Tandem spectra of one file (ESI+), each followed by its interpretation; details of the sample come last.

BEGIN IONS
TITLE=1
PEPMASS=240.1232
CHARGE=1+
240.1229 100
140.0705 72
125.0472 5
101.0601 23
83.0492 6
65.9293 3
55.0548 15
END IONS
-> Composition C12H18NO4+; not identified further. RT 1.1 min.
Peak assignments: 55.0548: C4H7+ loss of C8H11NO4; 83.0492: C5H7O+ loss of C7H11NO3; 101.0601: C5H9O2+ loss of C7H9NO2; 140.0705: C7H10NO2+ loss of C5H8O2; 240.1229: C12H18NO4+ (precursor)

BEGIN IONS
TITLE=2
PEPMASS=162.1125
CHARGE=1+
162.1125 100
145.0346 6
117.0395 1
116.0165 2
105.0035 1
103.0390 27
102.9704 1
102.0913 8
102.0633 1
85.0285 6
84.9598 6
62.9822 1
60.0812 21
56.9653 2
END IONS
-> Composition C7H16NO3+; not identified further. RT 0.3 min.
Peak assignments: 60.0812: C3H10N+ loss of C4H6O3; 85.0285: C4H5O2+ loss of C3H11NO; 102.0913: C5H12NO+ loss of C2H4O2; 103.0390: C4H7O3+ loss of C3H9N; 162.1125: C7H16NO3+ (precursor)

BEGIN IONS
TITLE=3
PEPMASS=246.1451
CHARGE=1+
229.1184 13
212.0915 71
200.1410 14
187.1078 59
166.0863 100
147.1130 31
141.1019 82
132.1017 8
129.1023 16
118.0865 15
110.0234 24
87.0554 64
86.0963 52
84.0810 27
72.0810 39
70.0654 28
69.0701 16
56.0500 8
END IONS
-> C10H20N3O4+; most likely C10H19N3O4 as [M+H]+. No structure assigned. Class: Carboxylic acids and derivatives. RT 0.6 min.
Peak assignments: 56.0500: C3H6N+ loss of C7H14N2O4; 69.0701: C5H9+ loss of C5H11N3O4; 70.0654: C4H8N+ loss of C6H12N2O4; 72.0810: C4H10N+ loss of C6H10N2O4; 84.0810: C5H10N+ loss of C5H10N2O4; 86.0963: C5H12N+ loss of C5H8N2O4; 87.0554: C3H7N2O+ loss of C7H13NO3; 110.0234: C5H4NO2+ loss of C5H16N2O2; 118.0865: C5H12NO2+ loss of C5H8N2O2; 129.1023: C6H13N2O+ loss of C4H7NO3; 132.1017: C6H14NO2+ loss of C4H6N2O2; 141.1019: C7H13N2O+ loss of C3H7NO3; 147.1130: C6H15N2O2+ loss of C4H5NO2; 166.0863: C9H12NO2+ loss of CH8N2O2; 187.1078: C8H15N2O3+ loss of C2H5NO; 229.1184: C10H17N2O4+ loss of NH3

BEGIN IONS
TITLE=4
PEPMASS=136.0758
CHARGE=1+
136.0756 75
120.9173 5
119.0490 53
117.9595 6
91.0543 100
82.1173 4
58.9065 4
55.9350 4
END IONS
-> Composition C8H10NO+; not identified further. RT 1.9 min.
Peak assignments: 91.0543: C7H7+ loss of CH3NO; 119.0490: C8H7O+ loss of NH3; 136.0756: C8H10NO+ (precursor)

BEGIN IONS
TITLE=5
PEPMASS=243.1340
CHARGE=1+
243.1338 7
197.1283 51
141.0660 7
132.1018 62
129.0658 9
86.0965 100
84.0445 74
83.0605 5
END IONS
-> C11H19N2O4+; most likely C11H18N2O4 as [M+H]+. No structure assigned. Class: Carboxylic acids and derivatives. RT 0.7 min.
Peak assignments: 83.0605: C4H7N2+ loss of C7H12O4; 84.0445: C4H6NO+ loss of C7H13NO3; 86.0965: C5H12N+ loss of C6H7NO4; 129.0658: C5H9N2O2+ loss of C6H10O2; 132.1018: C6H14NO2+ loss of C5H5NO2; 141.0660: C6H9N2O2+ loss of C5H10O2; 197.1283: C10H17N2O2+ loss of CH2O2; 243.1338: C11H19N2O4+ (precursor)
Chance of each structure for C11H18N2O4 [M+H]+: 3-(5-butan-2-yl-3,6-dioxopiperazin-2-yl)propanoic acid, CCC(C)C1NC(=O)C(CCC(=O)O)NC1=O: 0.07; PyroglutamylIsoleucine, CCC(C)C(NC(=O)C1CCC(=O)N1)C(=O)O: 0.06; Pyroglutamylleucine, CC(C)CC(NC(=O)C1CCC(=O)N1)C(=O)O: 0.05; other: 0.82

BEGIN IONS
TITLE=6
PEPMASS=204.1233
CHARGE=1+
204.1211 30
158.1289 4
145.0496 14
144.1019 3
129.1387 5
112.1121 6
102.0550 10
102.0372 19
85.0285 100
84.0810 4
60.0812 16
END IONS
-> Level 3: C9H18NO4 | [M]+ | Acetylcarnitine or isomer | CC(=O)OC(CC(=O)O)C[N+](C)(C)C Lipid shorthand: CAR 2:0. Compound class: Lipids and lipid-like molecules / Fatty Acyls. RT 0.3 min.
Peak assignments: 60.0812: C3H10N+ loss of C6H8O4; 85.0285: C4H5O2+ loss of C5H13NO2; 144.1019: C7H14NO2+ loss of C2H4O2; 145.0496: C6H9O4+ loss of C3H9N; 204.1211: C9H18NO4+ (precursor)

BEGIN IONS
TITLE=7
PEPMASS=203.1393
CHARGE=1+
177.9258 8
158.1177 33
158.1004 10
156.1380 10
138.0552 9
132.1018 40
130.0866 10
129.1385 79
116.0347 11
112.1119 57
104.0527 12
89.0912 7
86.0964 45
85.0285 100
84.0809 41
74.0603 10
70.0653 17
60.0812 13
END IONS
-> Composition C9H19N2O3+; not identified further. Class: Carboxylic acids and derivatives. RT 0.5 min.
Peak assignments: 60.0812: C3H10N+ loss of C6H9NO3; 70.0653: C4H8N+ loss of C5H11NO3; 74.0603: C3H8NO+ loss of C6H11NO2; 84.0809: C5H10N+ loss of C4H9NO3; 85.0285: C4H5O2+ loss of C5H14N2O; 86.0964: C5H12N+ loss of C4H7NO3; 112.1119: C7H14N+ loss of C2H5NO3; 116.0347: C4H6NO3+ loss of C5H13N; 129.1385: C7H17N2+ loss of C2H2O3; 130.0866: C6H12NO2+ loss of C3H7NO; 132.1018: C6H14NO2+ loss of C3H5NO; 158.1177: C8H16NO2+ loss of CH3NO
Chance of each structure for C9H18N2O3 [M+H]+: Ala-Leu, CC(C)CC(NC(=O)C(C)N)C(=O)O: 0.21; Ala-Ile, CCC(C)C(NC(=O)C(C)N)C(=O)O: 0.04; other: 0.75

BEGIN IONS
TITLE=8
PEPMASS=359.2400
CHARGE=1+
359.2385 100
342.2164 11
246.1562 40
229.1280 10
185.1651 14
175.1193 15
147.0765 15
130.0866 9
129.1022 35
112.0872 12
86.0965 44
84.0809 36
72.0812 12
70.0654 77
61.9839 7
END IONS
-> C15H31N6O4+; most likely C15H30N6O4 as [M+H]+. No structure assigned. Class: Polypeptides. RT 0.5 min.
Peak assignments: 70.0654: C4H8N+; 72.0812: C4H10N+; 84.0809: C5H10N+; 86.0965: C5H12N+; 112.0872: C5H10N3+; 129.1022: C6H13N2O+; 130.0866: C6H12NO2+; 147.0765: C5H11N2O3+; 175.1193: C6H15N4O2+ loss of C9H16N2O2; 185.1651: C10H21N2O+ loss of C5H10N4O3; 246.1562: C9H20N5O3+ loss of C6H11NO; 359.2385: C15H31N6O4+ (precursor)

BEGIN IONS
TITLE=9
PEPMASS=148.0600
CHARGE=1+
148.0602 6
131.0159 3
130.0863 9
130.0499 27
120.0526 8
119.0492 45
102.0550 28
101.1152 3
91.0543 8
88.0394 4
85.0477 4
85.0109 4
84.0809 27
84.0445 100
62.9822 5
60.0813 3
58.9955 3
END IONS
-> [M+H]+ of C5H9NO4: glutamic acid, NC(CCC(=O)O)C(=O)O. Class: Carboxylic acids and derivatives. RT 0.3 min.
Peak assignments: 84.0445: C4H6NO+ loss of CH2O2 + H2O; 88.0394: C3H6NO2+ loss of C2H4O2; 102.0550: C4H8NO2+ loss of CH2O2; 130.0499: C5H8NO3+ loss of H2O; 148.0602: C5H10NO4+ (precursor)
Chance of each structure for C5H9NO4 [M+H]+: glutamic acid, NC(CCC(=O)O)C(=O)O: 0.92; other: 0.08

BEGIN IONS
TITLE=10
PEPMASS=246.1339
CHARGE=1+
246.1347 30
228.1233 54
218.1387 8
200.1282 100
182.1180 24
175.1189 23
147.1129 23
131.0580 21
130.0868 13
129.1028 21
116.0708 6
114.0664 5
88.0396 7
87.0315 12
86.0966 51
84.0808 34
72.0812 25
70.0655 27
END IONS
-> Composition C11H20NO5+; not identified further. Class: Carboxylic acids and derivatives. RT 0.4 min.
Peak assignments: 70.0655: C4H8N+ loss of C7H12O5; 72.0812: C4H10N+ loss of C7H10O5; 84.0808: C5H10N+ loss of C6H10O5; 86.0966: C5H12N+ loss of C6H8O5; 88.0396: C3H6NO2+ loss of C8H14O3; 116.0708: C5H10NO2+ loss of C6H10O3; 130.0868: C6H12NO2+ loss of C5H8O3; 182.1180: C10H16NO2+ loss of CH2O2 + H2O; 200.1282: C10H18NO3+ loss of CH2O2; 218.1387: C10H20NO4+ loss of CO; 228.1233: C11H18NO4+ loss of H2O; 246.1347: C11H20NO5+ (precursor)

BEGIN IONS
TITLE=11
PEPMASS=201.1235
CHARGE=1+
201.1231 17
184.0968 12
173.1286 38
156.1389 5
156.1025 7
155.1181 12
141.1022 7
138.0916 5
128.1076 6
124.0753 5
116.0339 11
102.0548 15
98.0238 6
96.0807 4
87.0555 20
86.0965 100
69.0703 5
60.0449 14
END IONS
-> C9H17N2O3+; most likely C9H16N2O3 as [M+H]+. No structure assigned. Class: Carboxylic acids and derivatives. RT 0.6 min.
Peak assignments: 60.0449: C2H6NO+ loss of C7H11NO2; 69.0703: C5H9+ loss of C4H8N2O3; 86.0965: C5H12N+ loss of C4H5NO3; 87.0555: C3H7N2O+ loss of C6H10O2; 96.0807: C6H10N+ loss of C3H7NO3; 98.0238: C4H4NO2+ loss of C5H13NO; 102.0548: C4H8NO2+ loss of C5H9NO; 116.0339: C4H6NO3+ loss of C5H11N; 124.0753: C7H10NO+ loss of C2H7NO2; 128.1076: C7H14NO+ loss of C2H3NO2; 138.0916: C8H12NO+ loss of CH5NO2; 141.1022: C7H13N2O+ loss of C2H4O2; 155.1181: C8H15N2O+ loss of CH2O2; 156.1025: C8H14NO2+ loss of CH3NO; 173.1286: C8H17N2O2+ loss of CO; 184.0968: C9H14NO3+ loss of NH3; 201.1231: C9H17N2O3+ (precursor)
Chance of each structure for C9H16N2O3 [M+H]+: Cyclo-(Ile-Ser), CCC(C)C1NC(=O)C(CO)NC1=O: 0.15; CC(C)CC1N=C(O)C(CO)N=C1O: 0.15; other: 0.70

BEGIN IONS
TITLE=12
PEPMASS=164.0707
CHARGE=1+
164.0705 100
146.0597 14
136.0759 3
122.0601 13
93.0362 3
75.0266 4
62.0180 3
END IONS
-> C9H10NO2+; most likely C9H9NO2 as [M+H]+. No structure assigned. RT 1.2 min.
Peak assignments: 122.0601: C7H8NO+ loss of C2H2O; 136.0759: C8H10NO+ loss of CO; 146.0597: C9H8NO+ loss of H2O; 164.0705: C9H10NO2+ (precursor)
Chance of each structure for C9H9NO2 [M+H]+: 7-Hydroxy-3,4-dihydrocarbostyril, O=C1CCc2ccc(O)cc2N1: 0.07; O=C1CCc2cc(O)ccc2N1: 0.03; O=C1CCc2cccc(O)c2N1: 0.03; other: 0.87

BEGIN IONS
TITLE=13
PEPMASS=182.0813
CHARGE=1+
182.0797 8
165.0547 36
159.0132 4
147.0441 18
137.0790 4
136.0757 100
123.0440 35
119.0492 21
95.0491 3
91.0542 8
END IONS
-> [M+H]+ of Tyrosine (C9H11NO3); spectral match. NC(Cc1ccc(O)cc1)C(=O)O. (Organic acids and derivatives / Carboxylic acids and derivatives). RT 0.4 min.
Peak assignments: 91.0542: C7H7+ loss of C2H5NO3; 95.0491: C6H7O+ loss of C3H5NO2; 119.0492: C8H7O+ loss of CH5NO2; 123.0440: C7H7O2+ loss of C2H5NO; 136.0757: C8H10NO+ loss of CH2O2; 147.0441: C9H7O2+ loss of H2O + NH3; 165.0547: C9H9O3+ loss of NH3; 182.0797: C9H12NO3+ (precursor)

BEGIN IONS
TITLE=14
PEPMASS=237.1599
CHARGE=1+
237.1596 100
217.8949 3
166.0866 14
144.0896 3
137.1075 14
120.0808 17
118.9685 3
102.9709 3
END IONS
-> Composition C13H21N2O2+; not identified further. RT 1.0 min.
Peak assignments: 120.0808: C8H10N+ loss of C5H11NO2; 137.1075: C8H13N2+ loss of C5H8O2; 166.0866: C9H12NO2+ loss of C4H9N; 237.1596: C13H21N2O2+ (precursor)

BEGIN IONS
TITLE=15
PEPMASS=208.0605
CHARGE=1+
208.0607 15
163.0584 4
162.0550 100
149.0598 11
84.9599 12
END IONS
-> C10H10NO4+; most likely C10H9NO4 as [M+H]+. No structure assigned. RT 1.8 min.
Peak assignments: 149.0598: C9H9O2+ loss of CHNO2; 162.0550: C9H8NO2+ loss of CH2O2; 208.0607: C10H10NO4+ (precursor)

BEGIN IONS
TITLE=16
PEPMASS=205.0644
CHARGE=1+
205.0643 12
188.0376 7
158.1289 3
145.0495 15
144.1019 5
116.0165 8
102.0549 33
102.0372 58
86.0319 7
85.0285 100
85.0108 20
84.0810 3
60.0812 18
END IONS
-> Composition C7H13N2O3S+; not identified further. Class: Carboxylic acids and derivatives. RT 0.4 min.
Peak assignments: 60.0812: C3H10N+ loss of C4H3NO3S; 85.0108: C4H5S+ loss of C3H8N2O3; 85.0285: C4H5O2+ loss of C3H8N2OS; 102.0372: C4H8NS+ loss of C3H5NO3; 102.0549: C4H8NO2+ loss of C3H5NOS; 116.0165: C4H6NOS+ loss of C3H7NO2; 188.0376: C7H10NO3S+ loss of NH3; 205.0643: C7H13N2O3S+ (precursor)
Chance of each structure for C7H12N2O3S [M+H]+: 2-[(2-methyl-1,3-thiazolidine-4-carbonyl)amino]acetic acid, CC1NC(C(=O)NCC(=O)O)CS1: 0.08; C=CSCC(N)C(=O)NCC(=O)O (in silico): 0.04; other: 0.88

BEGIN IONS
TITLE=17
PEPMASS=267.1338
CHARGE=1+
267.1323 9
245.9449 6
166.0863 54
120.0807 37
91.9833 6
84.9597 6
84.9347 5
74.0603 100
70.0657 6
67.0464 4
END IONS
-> [M+H]+ of C13H18N2O4: H-Thr-Phe-OH, CC(O)C(N)C(=O)NC(Cc1ccccc1)C(=O)O, or an isomer much like it. Class: Carboxylic acids and derivatives. RT 0.9 min.
Peak assignments: 70.0657: C4H8N+ loss of C9H11NO4; 74.0603: C3H8NO+ loss of C10H11NO3; 120.0807: C8H10N+ loss of C5H9NO4; 166.0863: C9H12NO2+ loss of C4H7NO2; 267.1323: C13H19N2O4+ (precursor)
Chance of each structure for C13H18N2O4 [M+H]+: H-Thr-Phe-OH, CC(O)C(N)C(=O)NC(Cc1ccccc1)C(=O)O: 0.90; other: 0.10

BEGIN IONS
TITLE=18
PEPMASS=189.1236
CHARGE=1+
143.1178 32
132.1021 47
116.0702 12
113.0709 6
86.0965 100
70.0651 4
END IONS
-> Composition C8H17N2O3+; not identified further. Class: Carboxylic acids and derivatives. May be an in-source fragment. RT 0.6 min.
Peak assignments: 86.0965: C5H12N+ loss of C3H5NO3; 113.0709: C5H9N2O+ loss of C3H8O2; 116.0702: C5H10NO2+ loss of C3H7NO; 132.1021: C6H14NO2+ loss of C2H3NO; 143.1178: C7H15N2O+ loss of CH2O2

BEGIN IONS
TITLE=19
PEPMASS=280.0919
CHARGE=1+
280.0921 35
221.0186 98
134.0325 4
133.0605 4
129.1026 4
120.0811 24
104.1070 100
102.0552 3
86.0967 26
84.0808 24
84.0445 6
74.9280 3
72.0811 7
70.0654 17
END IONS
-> [M+Na]+ of C8H20NO6P: Glycero-3-phosphocholine, C[N+](C)(C)CCOP(=O)([O-])OCC(O)CO. Class: Glycerophospholipids. RT 0.4 min.
Peak assignments: 70.0654: C4H8N+; 72.0811: C4H10N+; 84.0445: C4H6NO+ loss of C4H14NaO5P; 84.0808: C5H10N+ loss of C3H10NaO6P; 86.0967: C5H12N+ loss of C3H8NaO6P; 104.1070: C5H14NO+ choline; 120.0811: C8H10N+ loss of H10NaO6P; 221.0186: C5H11NaO6P+ loss of C3H9N; 280.0921: C8H20NNaO6P+ (precursor)
Chance of each structure for C8H20NO6P [M+Na]+: Glycero-3-phosphocholine, C[N+](C)(C)CCOP(=O)([O-])OCC(O)CO: 0.94; other: 0.06

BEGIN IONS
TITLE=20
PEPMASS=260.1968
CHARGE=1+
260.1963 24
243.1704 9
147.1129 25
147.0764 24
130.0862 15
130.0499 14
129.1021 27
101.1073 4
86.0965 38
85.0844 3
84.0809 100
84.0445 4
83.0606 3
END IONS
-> [M+H]+ of C12H25N3O3: H-Lys-Leu-OH, CC(C)CC(NC(=O)C(N)CCCCN)C(=O)O, or an isomer much like it. Class: Carboxylic acids and derivatives. RT 0.4 min.
Peak assignments: 84.0445: C4H6NO+ loss of C8H20N2O2; 84.0809: C5H10N+ loss of C7H16N2O3; 86.0965: C5H12N+ loss of C7H14N2O3; 101.1073: C5H13N2+ loss of C7H13NO3; 129.1021: C6H13N2O+ loss of C6H13NO2; 130.0499: C5H8NO3+ loss of C7H18N2; 130.0862: C6H12NO2+ loss of C6H14N2O; 147.0764: C5H11N2O3+ loss of C7H15N; 147.1129: C6H15N2O2+ loss of C6H11NO; 243.1704: C12H23N2O3+ loss of NH3; 260.1963: C12H26N3O3+ (precursor)
Chance of each structure for C12H25N3O3 [M+H]+: H-Lys-Leu-OH, CC(C)CC(NC(=O)C(N)CCCCN)C(=O)O: 0.45; Lysyl-Isoleucine, CCC(C)C(NC(=O)C(N)CCCCN)C(=O)O: 0.04; other: 0.51

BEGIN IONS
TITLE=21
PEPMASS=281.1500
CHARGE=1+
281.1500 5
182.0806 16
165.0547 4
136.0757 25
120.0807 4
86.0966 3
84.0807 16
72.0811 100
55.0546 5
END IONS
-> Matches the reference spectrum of Val-Tyr. Formula C14H20N2O4, ion [M+H]+, structure CC(C)C(N)C(=O)NC(Cc1ccc(O)cc1)C(=O)O. Compound class: Organic acids and derivatives / Carboxylic acids and derivatives. RT 0.6 min.
Peak assignments: 55.0546: C4H7+; 72.0811: C4H10N+ valine immonium; 136.0757: C8H10NO+ tyrosine immonium; 165.0547: C9H9O3+ loss of C5H12N2O; 182.0806: C9H12NO3+ loss of C5H9NO; 281.1500: C14H21N2O4+ (precursor)

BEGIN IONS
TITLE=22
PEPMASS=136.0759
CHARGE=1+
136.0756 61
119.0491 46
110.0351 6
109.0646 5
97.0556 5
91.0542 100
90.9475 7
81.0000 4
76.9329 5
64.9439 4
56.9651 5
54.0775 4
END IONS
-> Composition C8H10NO+; not identified further. RT 0.6 min.
Peak assignments: 91.0542: C7H7+ loss of CH3NO; 109.0646: C7H9O+ loss of HCN; 119.0491: C8H7O+ loss of NH3; 136.0756: C8H10NO+ (precursor)

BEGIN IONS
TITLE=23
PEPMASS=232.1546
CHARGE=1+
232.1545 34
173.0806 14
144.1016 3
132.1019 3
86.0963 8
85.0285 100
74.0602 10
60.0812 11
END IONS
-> Level 3: CAR 4:0 | C11H21NO4 | [M+H]+. RT 0.7 min.
Peak assignments: 60.0812: C3H10N+ loss of C8H12O4; 74.0602: C3H8NO+ loss of C8H14O3; 85.0285: C4H5O2+ loss of C7H17NO2; 86.0963: C5H12N+ loss of C6H10O4; 173.0806: C8H13O4+ loss of C3H9N; 232.1545: C11H22NO4+ (precursor)

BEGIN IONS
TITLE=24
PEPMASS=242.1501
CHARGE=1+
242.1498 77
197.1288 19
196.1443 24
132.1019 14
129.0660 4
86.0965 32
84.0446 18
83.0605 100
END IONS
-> Composition C11H20N3O3+; not identified further. Class: Carboxylic acids and derivatives. RT 0.6 min.
Peak assignments: 83.0605: C4H7N2+ loss of C7H13NO3; 84.0446: C4H6NO+ loss of C7H14N2O2; 86.0965: C5H12N+ loss of C6H8N2O3; 129.0660: C5H9N2O2+ loss of C6H11NO; 132.1019: C6H14NO2+ loss of C5H6N2O; 196.1443: C10H18N3O+ loss of CH2O2; 197.1288: C10H17N2O2+ loss of CH3NO; 242.1498: C11H20N3O3+ (precursor)
Chance of each structure: Gln-Leu, CC(C)CC(NC(=O)C(N)CCC(N)=O)C(=O)O as [M+H-H2O]+: 0.08; CC(C)CC1NC(=O)C(CCC(N)=O)NC1=O as [M+H]+: 0.06; Gln-Ile, CCC(C)C(NC(=O)C(N)CCC(N)=O)C(=O)O as [M+H-H2O]+: 0.03; other: 0.83

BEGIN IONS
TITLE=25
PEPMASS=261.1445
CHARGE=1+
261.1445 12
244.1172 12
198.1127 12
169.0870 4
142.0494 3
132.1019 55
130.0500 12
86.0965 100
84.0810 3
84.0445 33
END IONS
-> [M+H]+, C11H20N2O5, CC(C)CC(N=C(O)CCC(N)C(=O)O)C(=O)O, gamma-Glutamylleucine [level 2] Stereochemistry is not determined. Belongs to Organic acids and derivatives > Carboxylic acids and derivatives. RT 1.0 min.
Peak assignments: 84.0445: C4H6NO+ loss of C7H15NO4; 86.0965: C5H12N+ loss of C6H9NO5; 130.0500: C5H8NO3+ loss of C6H13NO2; 132.1019: C6H14NO2+ loss of C5H7NO3; 142.0494: C6H8NO3+ loss of C5H13NO2; 198.1127: C10H16NO3+ loss of CH5NO2; 244.1172: C11H18NO5+ loss of NH3; 261.1445: C11H21N2O5+ (precursor)

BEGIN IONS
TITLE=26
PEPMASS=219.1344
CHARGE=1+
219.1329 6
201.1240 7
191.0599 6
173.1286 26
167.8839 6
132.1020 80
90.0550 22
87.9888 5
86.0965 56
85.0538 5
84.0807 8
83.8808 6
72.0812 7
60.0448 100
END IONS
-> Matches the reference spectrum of Serylleucine. Formula C9H18N2O4, ion [M+H]+, structure CC(C)CC(NC(=O)C(N)CO)C(=O)O. Regioisomers cannot be ruled out by MS2. Compound class: Organic acids and derivatives > Carboxylic acids and derivatives. RT 0.6 min.
Peak assignments: 60.0448: C2H6NO+ loss of C7H13NO3; 72.0812: C4H10N+ loss of C5H9NO4; 86.0965: C5H12N+ loss of C4H7NO4; 90.0550: C3H8NO2+ loss of C6H11NO2; 132.1020: C6H14NO2+ loss of C3H5NO2; 173.1286: C8H17N2O2+ loss of CH2O2; 201.1240: C9H17N2O3+ loss of H2O; 219.1329: C9H19N2O4+ (precursor)

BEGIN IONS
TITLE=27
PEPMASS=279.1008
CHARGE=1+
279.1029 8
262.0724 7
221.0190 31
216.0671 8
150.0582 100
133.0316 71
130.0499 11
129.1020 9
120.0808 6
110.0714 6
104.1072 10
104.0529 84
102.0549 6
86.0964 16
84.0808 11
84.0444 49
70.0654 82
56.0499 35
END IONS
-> Level 3: C10H18N2O5S | [M+H]+ | gamma-Glutamylmethionine or isomer | CSCCC(NC(=O)CCC(N)C(=O)O)C(=O)O. (Organic acids and derivatives > Carboxylic acids and derivatives). RT 0.5 min.
Peak assignments: 56.0499: C3H6N+; 84.0444: C4H6NO+ loss of C6H13NO4S; 102.0549: C4H8NO2+ loss of C6H11NO3S; 104.0529: C4H10NS+ loss of C6H9NO5; 130.0499: C5H8NO3+ loss of C5H11NO2S; 133.0316: C5H9O2S+ loss of C5H10N2O3; 150.0582: C5H12NO2S+ loss of C5H7NO3; 279.1029: C10H19N2O5S+ (precursor)

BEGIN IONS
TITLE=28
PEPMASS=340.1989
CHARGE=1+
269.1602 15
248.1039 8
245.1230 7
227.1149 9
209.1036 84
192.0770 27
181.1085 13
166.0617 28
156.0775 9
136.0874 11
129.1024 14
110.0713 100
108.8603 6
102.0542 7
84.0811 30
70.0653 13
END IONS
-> C15H26N5O4+; most likely C15H25N5O4 as [M+H]+. No structure assigned. Class: Polypeptides. RT 0.5 min.
Peak assignments: 70.0653: C4H8N+; 84.0811: C5H10N+; 102.0542: C4H8NO2+; 110.0713: C5H8N3+; 129.1024: C6H13N2O+; 136.0874: C7H10N3+; 156.0775: C6H10N3O2+ loss of C9H16N2O2; 166.0617: C7H8N3O2+ loss of C8H18N2O2; 181.1085: C8H13N4O+ loss of C7H13NO3; 192.0770: C9H10N3O2+ loss of C6H16N2O2; 209.1036: C9H13N4O2+ loss of C6H13NO2; 248.1039: C12H14N3O3+ loss of C3H12N2O; 269.1602: C12H21N4O3+ loss of C3H5NO
Chance of each structure for C15H25N5O4 [M+H]+: CCC(C)C(NC(=O)C(Cc1cnc[nH]1)NC(=O)C(C)N)C(=O)O: 0.14; CC(C)CC(NC(=O)C(Cc1cnc[nH]1)NC(=O)C(C)N)C(=O)O: 0.13; other: 0.73

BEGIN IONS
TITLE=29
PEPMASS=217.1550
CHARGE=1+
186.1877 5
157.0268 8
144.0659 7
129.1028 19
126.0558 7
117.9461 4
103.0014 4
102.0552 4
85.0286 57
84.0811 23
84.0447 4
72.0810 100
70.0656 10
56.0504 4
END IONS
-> C10H21N2O3+; most likely C10H20N2O3 as [M+H]+. No structure assigned. Class: Carboxylic acids and derivatives. RT 0.5 min.
Peak assignments: 70.0656: C4H8N+ loss of C6H13NO3; 72.0810: C4H10N+ loss of C6H11NO3; 84.0447: C4H6NO+ loss of C6H15NO2; 84.0811: C5H10N+ loss of C5H11NO3; 85.0286: C4H5O2+ loss of C6H16N2O; 102.0552: C4H8NO2+ loss of C6H13NO; 129.1028: C6H13N2O+ loss of C4H8O2; 144.0659: C6H10NO3+ loss of C4H11N
Chance of each structure for C10H20N2O3 [M+H]+: Valylvaline, CC(C)C(N)C(=O)NC(C(=O)O)C(C)C: 0.18; 2-(2-aminopentanoylamino)-3-methylbutanoic acid, CCCC(N)C(=O)NC(C(=O)O)C(C)C: 0.04; other: 0.78

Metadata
Sample origin: Rattus
Mass spectrometer: Q Exactive
Preparation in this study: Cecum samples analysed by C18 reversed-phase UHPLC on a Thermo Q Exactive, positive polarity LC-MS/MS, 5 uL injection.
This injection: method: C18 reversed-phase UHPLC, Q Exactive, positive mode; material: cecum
Dataset: SEED - Rat Cecum
Repository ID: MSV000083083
